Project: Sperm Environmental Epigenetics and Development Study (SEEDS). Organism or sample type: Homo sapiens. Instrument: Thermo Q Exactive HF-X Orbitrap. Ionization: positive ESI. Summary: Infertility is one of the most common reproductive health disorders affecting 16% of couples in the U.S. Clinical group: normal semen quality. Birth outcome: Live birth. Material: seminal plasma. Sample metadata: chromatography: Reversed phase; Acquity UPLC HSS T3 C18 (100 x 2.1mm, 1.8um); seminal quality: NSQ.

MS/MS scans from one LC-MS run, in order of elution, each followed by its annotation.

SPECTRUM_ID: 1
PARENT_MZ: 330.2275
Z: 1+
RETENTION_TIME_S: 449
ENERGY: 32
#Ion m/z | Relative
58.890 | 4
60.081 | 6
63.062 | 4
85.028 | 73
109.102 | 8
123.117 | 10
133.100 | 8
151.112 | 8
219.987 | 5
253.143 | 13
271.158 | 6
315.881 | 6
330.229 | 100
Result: CAR 10:1;O, C17H31NO5, [M+H]+; acylcarnitine by its class-specific fragments. The places of the oxygens and of any double bond are not determined.

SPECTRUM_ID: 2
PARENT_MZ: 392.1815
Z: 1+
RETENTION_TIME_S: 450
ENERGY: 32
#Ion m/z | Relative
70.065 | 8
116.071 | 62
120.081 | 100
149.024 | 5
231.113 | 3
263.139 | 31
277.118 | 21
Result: C19H26N3O6+; most likely C19H25N3O6 as [M+H]+. No structure assigned. Class: Carboxylic acids and derivatives. Estimated probability 1.00.
Structure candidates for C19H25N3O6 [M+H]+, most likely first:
0.20 NC(CCC(=O)NC(Cc1ccccc1)C(=O)N1CCCC1C(=O)O)C(=O)O (in silico)
0.80 other

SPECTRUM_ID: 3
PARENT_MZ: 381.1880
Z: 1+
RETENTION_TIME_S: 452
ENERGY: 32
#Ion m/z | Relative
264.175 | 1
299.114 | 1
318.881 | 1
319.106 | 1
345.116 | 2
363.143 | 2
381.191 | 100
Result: No annotation.

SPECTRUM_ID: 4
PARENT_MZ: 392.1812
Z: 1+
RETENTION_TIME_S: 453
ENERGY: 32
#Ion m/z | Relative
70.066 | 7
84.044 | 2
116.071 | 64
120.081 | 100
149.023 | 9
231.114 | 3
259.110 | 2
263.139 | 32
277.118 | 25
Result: C19H26N3O6+; most likely C19H25N3O6 as [M+H]+. No structure assigned. Class: Carboxylic acids and derivatives. Estimated probability 1.00.
Structure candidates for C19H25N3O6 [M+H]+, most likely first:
0.20 NC(CCC(=O)NC(Cc1ccccc1)C(=O)N1CCCC1C(=O)O)C(=O)O (in silico)
0.80 other

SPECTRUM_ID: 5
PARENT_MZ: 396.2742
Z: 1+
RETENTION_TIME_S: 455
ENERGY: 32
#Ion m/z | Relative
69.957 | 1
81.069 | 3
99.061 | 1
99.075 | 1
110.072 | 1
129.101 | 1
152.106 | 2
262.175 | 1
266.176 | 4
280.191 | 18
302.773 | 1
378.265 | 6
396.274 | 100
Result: Assigned ions: 378.265 C22H36NO4+, 280.191 C16H26NO3+, 266.176 C15H24NO3+, 81.069 C6H9+. Best ion formula, uncertain: C22H38NO5+. Estimated probability 0.66.

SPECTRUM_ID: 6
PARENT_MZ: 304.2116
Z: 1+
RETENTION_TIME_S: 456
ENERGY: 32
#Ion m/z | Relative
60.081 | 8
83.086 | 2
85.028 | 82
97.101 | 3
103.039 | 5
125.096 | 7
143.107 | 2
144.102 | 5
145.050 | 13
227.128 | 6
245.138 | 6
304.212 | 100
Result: [M+H]+ of CAR 8:0;O, C15H29NO5 (rule-based lipid annotation). The places of the oxygens and of any double bond are not determined.

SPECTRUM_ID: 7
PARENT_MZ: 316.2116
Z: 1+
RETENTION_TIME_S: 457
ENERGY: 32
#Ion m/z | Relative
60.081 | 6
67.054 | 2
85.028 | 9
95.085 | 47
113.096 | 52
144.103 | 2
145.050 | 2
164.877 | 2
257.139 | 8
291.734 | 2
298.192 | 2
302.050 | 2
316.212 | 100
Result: C16H30NO5+; most likely C16H29NO5 as [M+H]+. No structure assigned. Estimated probability 0.90.

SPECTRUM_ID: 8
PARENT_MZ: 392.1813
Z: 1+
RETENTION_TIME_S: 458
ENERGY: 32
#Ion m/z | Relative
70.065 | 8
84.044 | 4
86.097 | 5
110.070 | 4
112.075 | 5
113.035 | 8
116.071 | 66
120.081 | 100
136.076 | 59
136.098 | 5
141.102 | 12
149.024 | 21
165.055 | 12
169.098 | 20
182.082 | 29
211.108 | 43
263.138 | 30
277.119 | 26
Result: C19H26N3O6+; most likely C19H25N3O6 as [M+H]+. No structure assigned. Class: Carboxylic acids and derivatives. Estimated probability 0.92.
Structure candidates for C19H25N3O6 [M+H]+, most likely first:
0.20 NC(CCC(=O)NC(Cc1ccccc1)C(=O)N1CCCC1C(=O)O)C(=O)O (in silico)
0.80 other

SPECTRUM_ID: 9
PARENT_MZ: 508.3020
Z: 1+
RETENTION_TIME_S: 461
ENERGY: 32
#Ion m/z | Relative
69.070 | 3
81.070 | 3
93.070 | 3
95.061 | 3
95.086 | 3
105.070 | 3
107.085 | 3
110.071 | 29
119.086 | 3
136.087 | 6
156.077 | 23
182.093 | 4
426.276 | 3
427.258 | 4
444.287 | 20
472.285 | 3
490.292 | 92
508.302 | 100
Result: Fragments: 490.292 C26H40N3O6+, 110.071 C5H8N3+. C26H42N3O7+; most likely C26H41N3O7 as [M+H]+. No structure assigned. Estimated probability 0.80.

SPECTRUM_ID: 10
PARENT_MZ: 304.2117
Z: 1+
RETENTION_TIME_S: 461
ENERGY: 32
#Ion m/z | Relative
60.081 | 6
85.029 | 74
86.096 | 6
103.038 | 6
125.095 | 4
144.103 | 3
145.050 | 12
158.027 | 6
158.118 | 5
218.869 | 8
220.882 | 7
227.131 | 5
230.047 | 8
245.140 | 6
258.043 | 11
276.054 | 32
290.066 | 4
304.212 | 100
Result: Level 3: CAR 8:0;O | C15H29NO5 | [M+H]+. Only the carbons, unsaturation and extra oxygens of the chain are known.

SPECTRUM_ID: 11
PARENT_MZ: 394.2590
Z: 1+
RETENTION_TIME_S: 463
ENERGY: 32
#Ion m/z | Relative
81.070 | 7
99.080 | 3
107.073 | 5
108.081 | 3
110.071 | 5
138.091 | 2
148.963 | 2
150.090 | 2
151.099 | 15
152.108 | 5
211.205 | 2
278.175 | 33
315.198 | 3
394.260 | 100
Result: The ion is C22H36NO5+. Estimated probability 0.99.

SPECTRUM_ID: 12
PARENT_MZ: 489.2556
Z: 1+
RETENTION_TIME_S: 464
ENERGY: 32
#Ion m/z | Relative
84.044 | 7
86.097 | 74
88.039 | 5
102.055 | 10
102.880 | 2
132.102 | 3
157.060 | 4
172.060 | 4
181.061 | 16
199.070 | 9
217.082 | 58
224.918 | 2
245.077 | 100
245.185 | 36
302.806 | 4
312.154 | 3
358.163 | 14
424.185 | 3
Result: Peaks explained: 245.077 C9H13N2O6+, 86.097 C5H12N+. C21H37N4O9+; most likely C21H36N4O9 as [M+H]+. No structure assigned. Class: Polypeptides. Estimated probability 1.00.

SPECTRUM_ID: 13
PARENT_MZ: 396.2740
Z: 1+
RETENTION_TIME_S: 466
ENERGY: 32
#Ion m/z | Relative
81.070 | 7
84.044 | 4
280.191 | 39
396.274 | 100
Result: The ion is C22H38NO5+. Estimated probability 0.91.
Structure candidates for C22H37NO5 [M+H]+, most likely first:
0.37 CCCCNC1C(O)C2OC3(CCCCC3)OC2C2OC3(CCCCC3)OC12
0.16 CC(C)CNC1C(O)C2OC3(CCCCC3)OC2C2OC3(CCCCC3)OC12
0.47 other

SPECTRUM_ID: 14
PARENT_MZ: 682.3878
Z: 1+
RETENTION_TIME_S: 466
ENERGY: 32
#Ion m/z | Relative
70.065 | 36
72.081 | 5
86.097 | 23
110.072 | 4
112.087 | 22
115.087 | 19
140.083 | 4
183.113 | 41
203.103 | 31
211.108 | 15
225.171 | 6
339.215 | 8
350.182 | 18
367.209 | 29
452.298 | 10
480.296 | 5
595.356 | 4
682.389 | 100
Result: Fragments: 183.113 C9H15N2O2+, 70.065 C4H8N+. C30H52N9O9+; most likely C30H51N9O9 as [M+H]+. No structure assigned. Class: Polypeptides. Estimated probability 0.95.
Structure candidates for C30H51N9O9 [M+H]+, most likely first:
0.13 CCC(C)C(NC(=O)C(CCCNC(=N)N)NC(=O)C(NC(=O)C1CCC(=O)N1)C(C)C)C(=O)N1CCCC1C(=O)NC(CO)C(=O)O (in silico)
0.87 other

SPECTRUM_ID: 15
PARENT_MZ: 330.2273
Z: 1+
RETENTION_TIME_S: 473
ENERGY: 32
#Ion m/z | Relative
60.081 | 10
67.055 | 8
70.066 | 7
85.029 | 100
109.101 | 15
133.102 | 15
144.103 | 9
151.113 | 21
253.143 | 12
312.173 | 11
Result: acylcarnitine; CAR 10:1;O; C17H31NO5; [M+H]+. Only the carbons, unsaturation and extra oxygens of the chain are known.

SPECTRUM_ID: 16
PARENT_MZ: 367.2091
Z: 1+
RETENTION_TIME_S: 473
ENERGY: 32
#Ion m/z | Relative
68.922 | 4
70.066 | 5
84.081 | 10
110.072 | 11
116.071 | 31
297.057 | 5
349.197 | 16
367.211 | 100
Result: Formula only (level 4): C16H26N6O4, [M+H]+.

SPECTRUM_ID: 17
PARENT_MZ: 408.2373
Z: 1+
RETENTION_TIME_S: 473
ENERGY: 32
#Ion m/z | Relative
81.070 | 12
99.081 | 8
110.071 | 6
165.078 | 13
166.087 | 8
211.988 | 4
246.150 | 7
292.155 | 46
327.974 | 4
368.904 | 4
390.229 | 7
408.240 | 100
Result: Main product ions: 292.155 C16H22NO4+, 166.087 C9H12NO2+, 99.081 C6H11O+, 81.070 C6H9+. The ion is C22H34NO6+. Estimated probability 0.99.

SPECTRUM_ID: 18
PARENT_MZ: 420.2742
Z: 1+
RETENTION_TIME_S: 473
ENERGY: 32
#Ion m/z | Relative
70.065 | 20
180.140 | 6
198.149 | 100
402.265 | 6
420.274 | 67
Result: Best ion formula, uncertain: C24H38NO5+. Estimated probability 0.66.

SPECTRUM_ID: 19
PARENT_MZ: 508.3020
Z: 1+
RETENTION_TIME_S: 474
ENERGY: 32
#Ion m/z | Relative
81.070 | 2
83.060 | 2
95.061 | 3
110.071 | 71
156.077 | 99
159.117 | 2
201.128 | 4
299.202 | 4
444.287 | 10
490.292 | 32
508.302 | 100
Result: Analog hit: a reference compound | CC12CCC(O)CC1CCC1C2C(O)CC2(C)C1CCC2(O)C(CO)NC(Cc1cnc[nH]1)C(=O)O | [M+H]+ | delta +1.9793 | +O -CH2. Formula C26H41N3O7, [M+H]+. The link is tentative.

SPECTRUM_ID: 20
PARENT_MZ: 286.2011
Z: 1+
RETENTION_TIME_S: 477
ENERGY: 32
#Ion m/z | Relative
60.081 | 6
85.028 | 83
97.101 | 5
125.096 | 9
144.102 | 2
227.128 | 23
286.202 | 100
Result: The ion is C15H28NO4+. Class: Fatty Acyls. Estimated probability 1.00.

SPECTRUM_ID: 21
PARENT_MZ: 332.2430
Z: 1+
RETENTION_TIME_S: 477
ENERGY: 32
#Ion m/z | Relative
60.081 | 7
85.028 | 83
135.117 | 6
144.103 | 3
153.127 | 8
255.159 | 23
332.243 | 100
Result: Fragment formulas: 255.159 C14H23O4+, 153.127 C10H17O+, 85.028 C4H5O2+. Level 3: CAR 10:0;O | C17H33NO5 | [M+H]+.

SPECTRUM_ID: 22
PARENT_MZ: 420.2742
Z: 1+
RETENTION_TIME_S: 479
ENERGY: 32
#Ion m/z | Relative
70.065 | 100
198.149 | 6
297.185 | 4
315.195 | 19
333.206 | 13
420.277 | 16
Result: Main product ions: 333.206 C20H29O4+, 315.195 C20H27O3+, 198.149 C11H20NO2+, 70.065 C4H8N+. Best ion formula, uncertain: C24H38NO5+. Estimated probability 0.83.

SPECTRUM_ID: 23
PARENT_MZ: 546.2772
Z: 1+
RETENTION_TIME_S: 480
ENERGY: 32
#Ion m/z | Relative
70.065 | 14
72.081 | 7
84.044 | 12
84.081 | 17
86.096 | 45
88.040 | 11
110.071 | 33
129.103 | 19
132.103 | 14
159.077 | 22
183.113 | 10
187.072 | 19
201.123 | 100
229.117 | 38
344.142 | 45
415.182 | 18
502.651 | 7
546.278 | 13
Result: C23H40N5O10+; most likely C23H39N5O10 as [M+H]+. No structure assigned. Estimated probability 0.99.

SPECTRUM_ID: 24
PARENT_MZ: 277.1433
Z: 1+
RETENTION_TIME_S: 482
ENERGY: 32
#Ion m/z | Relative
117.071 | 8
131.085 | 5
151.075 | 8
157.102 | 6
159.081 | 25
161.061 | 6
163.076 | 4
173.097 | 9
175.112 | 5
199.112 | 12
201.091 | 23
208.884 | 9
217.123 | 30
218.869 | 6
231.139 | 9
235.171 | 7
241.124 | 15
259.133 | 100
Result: The ion is C16H21O4+. Estimated probability 0.99.

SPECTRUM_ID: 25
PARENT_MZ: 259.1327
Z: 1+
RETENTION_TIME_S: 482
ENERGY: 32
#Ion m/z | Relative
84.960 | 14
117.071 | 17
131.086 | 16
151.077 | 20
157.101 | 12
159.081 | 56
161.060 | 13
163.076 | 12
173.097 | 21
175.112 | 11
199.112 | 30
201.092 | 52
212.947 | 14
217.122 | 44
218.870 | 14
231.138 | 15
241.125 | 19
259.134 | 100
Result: The ion is C16H19O3+. Estimated probability 1.00.

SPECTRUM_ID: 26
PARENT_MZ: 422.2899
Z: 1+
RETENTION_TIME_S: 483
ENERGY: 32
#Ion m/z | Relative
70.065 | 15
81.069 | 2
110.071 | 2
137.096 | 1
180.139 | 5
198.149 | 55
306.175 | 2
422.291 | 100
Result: Best ion formula, uncertain: C24H40NO5+. Estimated probability 0.51.

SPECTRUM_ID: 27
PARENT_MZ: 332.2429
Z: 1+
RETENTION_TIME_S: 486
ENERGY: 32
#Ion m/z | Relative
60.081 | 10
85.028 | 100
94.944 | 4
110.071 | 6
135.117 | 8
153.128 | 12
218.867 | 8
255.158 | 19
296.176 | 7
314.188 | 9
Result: Peaks explained: 153.128 C10H17O+, 85.028 C4H5O2+. Fragments are those of a acylcarnitine. Mass fits CAR 10:0;O, C17H33NO5, as [M+H]+.

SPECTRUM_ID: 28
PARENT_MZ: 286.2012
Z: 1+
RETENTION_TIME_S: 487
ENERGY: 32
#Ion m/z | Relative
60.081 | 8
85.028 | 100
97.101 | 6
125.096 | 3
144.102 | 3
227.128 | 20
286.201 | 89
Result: The ion is C15H28NO4+. Class: Fatty Acyls. Estimated probability 1.00.

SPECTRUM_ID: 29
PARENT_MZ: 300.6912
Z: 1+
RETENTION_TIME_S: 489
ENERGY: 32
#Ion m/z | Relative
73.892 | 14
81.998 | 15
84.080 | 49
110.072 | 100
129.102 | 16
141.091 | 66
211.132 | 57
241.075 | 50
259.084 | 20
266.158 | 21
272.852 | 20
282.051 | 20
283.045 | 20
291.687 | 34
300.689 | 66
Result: Unassigned.
